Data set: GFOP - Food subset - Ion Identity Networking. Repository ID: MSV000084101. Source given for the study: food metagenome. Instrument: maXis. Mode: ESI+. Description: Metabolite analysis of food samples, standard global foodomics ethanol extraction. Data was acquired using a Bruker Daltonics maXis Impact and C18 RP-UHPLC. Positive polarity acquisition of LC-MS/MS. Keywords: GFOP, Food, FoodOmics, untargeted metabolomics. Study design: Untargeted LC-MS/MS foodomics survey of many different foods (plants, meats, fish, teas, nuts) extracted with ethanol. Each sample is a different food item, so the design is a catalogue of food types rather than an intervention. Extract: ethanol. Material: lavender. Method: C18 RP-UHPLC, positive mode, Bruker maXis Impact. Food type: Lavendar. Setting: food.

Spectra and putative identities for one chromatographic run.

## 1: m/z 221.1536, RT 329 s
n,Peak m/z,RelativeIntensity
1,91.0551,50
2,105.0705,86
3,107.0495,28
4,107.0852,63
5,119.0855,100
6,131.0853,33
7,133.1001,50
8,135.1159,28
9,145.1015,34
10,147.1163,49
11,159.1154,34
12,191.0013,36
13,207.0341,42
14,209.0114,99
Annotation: Composition C14H21O2+; not identified further.
Assigned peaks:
91.0551: C7H7+
105.0705: C8H9+
107.0495: C7H7O+
107.0852: C8H11+
119.0855: C9H11+
131.0853: C10H11+ loss of C4H10O2
135.1159: C10H15+ loss of C4H6O2
145.1015: C11H13+ loss of C3H8O2
147.1163: C11H15+ loss of C3H6O2

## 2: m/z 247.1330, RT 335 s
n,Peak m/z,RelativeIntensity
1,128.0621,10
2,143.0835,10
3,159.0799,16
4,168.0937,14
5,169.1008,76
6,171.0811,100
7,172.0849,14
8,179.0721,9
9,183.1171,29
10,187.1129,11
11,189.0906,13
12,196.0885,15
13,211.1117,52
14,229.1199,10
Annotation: Composition C15H19O3+; not identified further.
Assigned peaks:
159.0799: C11H11O+ loss of C4H8O2
168.0937: C13H12+•
169.1008: C13H13+ loss of C2H6O3
171.0811: C12H11O+ loss of C3H8O2
183.1171: C14H15+ loss of CH2O2 + H2O
189.0906: C12H13O2+ loss of C3H6O
196.0885: C14H12O+•
211.1117: C15H15O+ loss of 2 H2O

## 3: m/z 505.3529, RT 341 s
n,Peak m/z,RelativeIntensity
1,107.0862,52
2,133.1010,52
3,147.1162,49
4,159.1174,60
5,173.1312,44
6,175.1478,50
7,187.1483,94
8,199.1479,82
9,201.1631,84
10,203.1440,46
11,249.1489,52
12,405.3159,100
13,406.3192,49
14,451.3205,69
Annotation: Ion C30H49O6+, likely [M+H]+ of C30H48O6; structure open.
Assigned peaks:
107.0862: C8H11+
133.1010: C10H13+
147.1162: C11H15+
159.1174: C12H15+
175.1478: C13H19+
187.1483: C14H19+
199.1479: C15H19+
201.1631: C15H21+
203.1440: C14H19O+
249.1489: C15H21O3+
405.3159: C29H41O+
451.3205: C30H43O3+ loss of 3 H2O

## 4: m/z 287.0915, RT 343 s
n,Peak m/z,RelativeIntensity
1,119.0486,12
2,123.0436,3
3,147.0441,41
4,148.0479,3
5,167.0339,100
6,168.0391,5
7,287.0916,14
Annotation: [M+H]+ of Sakuranetin (C16H14O5); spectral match. COc1cc(O)c2c(c1)OC(c1ccc(O)cc1)CC2=O.
Assigned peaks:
119.0486: C8H7O+
123.0436: C7H7O2+
147.0441: C9H7O2+
167.0339: C8H7O4+
287.0916: precursor

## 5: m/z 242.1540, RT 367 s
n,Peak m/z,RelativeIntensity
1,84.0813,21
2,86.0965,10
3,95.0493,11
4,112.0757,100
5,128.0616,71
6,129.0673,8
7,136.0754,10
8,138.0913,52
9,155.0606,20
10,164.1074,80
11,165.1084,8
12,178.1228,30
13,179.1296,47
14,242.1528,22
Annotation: Composition C16H20NO+; not identified further. Class: Piperidines.
Assigned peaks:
84.0813: C5H10N+
86.0965: C5H12N+
95.0493: C6H7O+
112.0757: C6H10NO+
128.0616: C10H8+•
136.0754: C8H10NO+
138.0913: C8H12NO+
164.1074: C10H14NO+ loss of C6H6
178.1228: C11H16NO+ loss of C5H4
179.1296: C11H17NO+•
242.1528: precursor

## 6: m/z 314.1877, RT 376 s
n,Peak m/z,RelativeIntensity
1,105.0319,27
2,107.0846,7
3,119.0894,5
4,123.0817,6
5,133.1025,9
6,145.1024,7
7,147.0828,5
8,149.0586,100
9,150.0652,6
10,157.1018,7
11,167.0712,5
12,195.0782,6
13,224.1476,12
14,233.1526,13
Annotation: Unknown.

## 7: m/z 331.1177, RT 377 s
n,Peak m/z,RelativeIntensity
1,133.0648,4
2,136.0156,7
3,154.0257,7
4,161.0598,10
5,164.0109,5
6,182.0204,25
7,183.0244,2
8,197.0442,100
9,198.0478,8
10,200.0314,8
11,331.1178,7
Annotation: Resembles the [M+H]+ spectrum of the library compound (COc1ccc(C=CC(=O)c2ccc(OC)cc2OC)cc1, m/z 299.1278); the precursor differs by +O2. 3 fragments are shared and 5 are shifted. That gives C18H18O6 ([M+H]+). Likely change: two more oxygens. Treat the relationship as a lead only.
Assigned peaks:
133.0648: C9H9O+
161.0598: C10H9O2+
182.0204: C8H6O5+•
197.0442: C9H9O5+
331.1178: precursor

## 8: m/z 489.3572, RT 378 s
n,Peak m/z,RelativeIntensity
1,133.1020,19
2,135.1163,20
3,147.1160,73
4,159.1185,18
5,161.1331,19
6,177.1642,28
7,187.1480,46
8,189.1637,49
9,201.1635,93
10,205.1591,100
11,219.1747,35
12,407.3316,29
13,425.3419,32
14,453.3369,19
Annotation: [M+H]+, C30H48O5, OC1CC2(C)C(CCC3(C)C2CC=C2C4C(C(=O)O)(CCC(C)C4(C)O)CCC23C)C(C)(C)C1O, euscaphic acid [level 2] Alternative with the same formula: arjunic acid (CC1(C)CCC2(C(=O)O)CCC3(C)C(=CCC4C5(C)CC(O)C(O)C(C)(C)C5CCC43C)C2C1O).
Assigned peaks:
133.1020: C10H13+
135.1163: C10H15+
147.1160: C11H15+
161.1331: C12H17+
177.1642: C13H21+
187.1480: C14H19+
189.1637: C14H21+
201.1635: C15H21+
205.1591: C14H21O+
219.1747: C15H23O+
407.3316: C29H43O+ loss of CH6O4
425.3419: C29H45O2+ loss of CH2O2 + H2O
453.3369: C30H45O3+ loss of 2 H2O

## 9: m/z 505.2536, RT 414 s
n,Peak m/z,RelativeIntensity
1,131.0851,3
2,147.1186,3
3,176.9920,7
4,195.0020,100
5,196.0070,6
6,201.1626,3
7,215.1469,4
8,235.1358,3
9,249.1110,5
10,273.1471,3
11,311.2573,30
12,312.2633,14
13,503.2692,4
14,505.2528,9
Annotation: Ion C22H43NaO9P+, likely [M+Na]+ of C22H43O9P; structure open. Class: Glycerophospholipids.
Assigned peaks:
176.9920: C3H7NaO5P+
195.0020: C3H9NaO6P+
311.2573: C19H35O3+
505.2528: precursor

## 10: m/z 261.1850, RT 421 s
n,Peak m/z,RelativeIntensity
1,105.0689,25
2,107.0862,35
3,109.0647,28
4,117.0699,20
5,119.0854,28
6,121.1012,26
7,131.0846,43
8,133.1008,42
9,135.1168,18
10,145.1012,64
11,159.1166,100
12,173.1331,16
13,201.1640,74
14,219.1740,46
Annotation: Composition C17H25O2+; not identified further.
Assigned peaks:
105.0689: C8H9+
107.0862: C8H11+
109.0647: C7H9O+
117.0699: C9H9+
119.0854: C9H11+
121.1012: C9H13+
131.0846: C10H11+
133.1008: C10H13+
135.1168: C10H15+
145.1012: C11H13+
159.1166: C12H15+
173.1331: C13H17+ loss of C4H8O2
201.1640: C15H21+ loss of C2H4O2
219.1740: C15H23O+ loss of C2H2O

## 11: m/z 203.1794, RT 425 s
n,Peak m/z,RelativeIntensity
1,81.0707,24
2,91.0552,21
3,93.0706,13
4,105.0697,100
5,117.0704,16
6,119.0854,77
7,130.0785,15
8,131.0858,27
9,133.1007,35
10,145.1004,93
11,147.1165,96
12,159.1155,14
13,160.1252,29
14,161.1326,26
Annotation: Composition C15H23+; not identified further.
Assigned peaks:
81.0707: C6H9+
93.0706: C7H9+
105.0697: C8H9+ loss of C7H14
117.0704: C9H9+ loss of C6H14
119.0854: C9H11+ loss of C6H12
131.0858: C10H11+ loss of C5H12
133.1007: C10H13+ loss of C5H10
145.1004: C11H13+ loss of C4H10
147.1165: C11H15+ loss of C4H8
160.1252: C12H16+•
161.1326: C12H17+ loss of C3H6

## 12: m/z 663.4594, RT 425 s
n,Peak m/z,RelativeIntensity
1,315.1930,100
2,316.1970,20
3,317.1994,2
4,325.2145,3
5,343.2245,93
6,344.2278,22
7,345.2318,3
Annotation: Composition C40H64NaO6+; not identified further.
Assigned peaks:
315.1930: C18H28NaO3+
343.2245: C20H32NaO3+

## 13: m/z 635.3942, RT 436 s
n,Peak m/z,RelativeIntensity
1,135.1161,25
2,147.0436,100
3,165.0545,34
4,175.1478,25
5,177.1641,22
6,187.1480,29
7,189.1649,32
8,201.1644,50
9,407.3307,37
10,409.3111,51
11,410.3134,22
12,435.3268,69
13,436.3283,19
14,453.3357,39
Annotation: Ion C39H55O7+, likely [M+H]+ of C39H54O7; structure open.
Assigned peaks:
135.1161: C10H15+
147.0436: C9H7O2+
165.0545: C9H9O3+
175.1478: C13H19+
177.1641: C13H21+
187.1480: C14H19+
201.1644: C15H21+
407.3307: C29H43O+
409.3111: C28H41O2+
435.3268: C30H43O2+
453.3357: C30H45O3+

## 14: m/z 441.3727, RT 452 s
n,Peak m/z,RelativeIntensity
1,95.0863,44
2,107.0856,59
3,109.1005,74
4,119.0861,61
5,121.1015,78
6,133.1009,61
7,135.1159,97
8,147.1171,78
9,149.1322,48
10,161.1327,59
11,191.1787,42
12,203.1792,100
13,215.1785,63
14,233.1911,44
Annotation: Composition C30H49O2+; not identified further.
Assigned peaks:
95.0863: C7H11+
107.0856: C8H11+
109.1005: C8H13+
119.0861: C9H11+
121.1015: C9H13+
133.1009: C10H13+
135.1159: C10H15+
147.1171: C11H15+
149.1322: C11H17+
161.1327: C12H17+
191.1787: C14H23+
203.1792: C15H23+

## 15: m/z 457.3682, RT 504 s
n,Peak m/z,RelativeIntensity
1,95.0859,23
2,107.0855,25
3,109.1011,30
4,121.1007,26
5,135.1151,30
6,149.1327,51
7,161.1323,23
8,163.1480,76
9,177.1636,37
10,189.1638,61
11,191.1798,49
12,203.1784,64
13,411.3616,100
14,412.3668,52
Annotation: Ion C30H49O3+, likely [M+H]+ of C30H48O3; structure open. Class: Prenol lipids.
Assigned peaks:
95.0859: C7H11+
107.0855: C8H11+
109.1011: C8H13+
121.1007: C9H13+
149.1327: C11H17+
161.1323: C12H17+
163.1480: C12H19+
177.1636: C13H21+
189.1638: C14H21+
191.1798: C14H23+
411.3616: C29H47O+ loss of CH2O2
Candidates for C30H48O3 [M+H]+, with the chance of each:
Oleanolic acid, CC1(C)CCC2(C(=O)O)CCC3(C)C(=CCC4C5(C)CCC(O)C(C)(C)C5CCC43C)C2C1: 0.30
Ursolic acid, CC1CCC2(C(=O)O)CCC3(C)C(=CCC4C5(C)CCC(O)C(C)(C)C5CCC43C)C2C1C: 0.15
CC(C)=C1CCC2(C(=O)O)CCC3(C)C(CCC4C5(C)CCC(O)C(C)(C)C5CCC43C)C12: 0.08
28-oxoallobetulin, CC1(C)CCC23CCC4(C)C(CCC5C6(C)CCC(O)C(C)(C)C6CCC54C)C2C1OC3=O: 0.04
Maprounic acid, CC1(C)CCC2(C(=O)O)CC=C3C(C)(CCC4C3(C)CCC3C(C)(C)C(O)CCC43C)C2C1: 0.03
something else: 0.40

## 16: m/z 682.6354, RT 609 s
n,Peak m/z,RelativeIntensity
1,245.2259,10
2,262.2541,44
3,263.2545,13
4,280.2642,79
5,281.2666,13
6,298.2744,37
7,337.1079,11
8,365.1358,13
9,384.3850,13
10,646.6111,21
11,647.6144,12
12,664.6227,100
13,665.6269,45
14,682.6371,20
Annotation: Ion C42H84NO5+, likely [M+H]+ of C42H83NO5; structure open.
Assigned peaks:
245.2259: C18H29+
280.2642: C18H34NO+
298.2744: C18H36NO2+
664.6227: C42H82NO4+ loss of H2O
682.6371: precursor
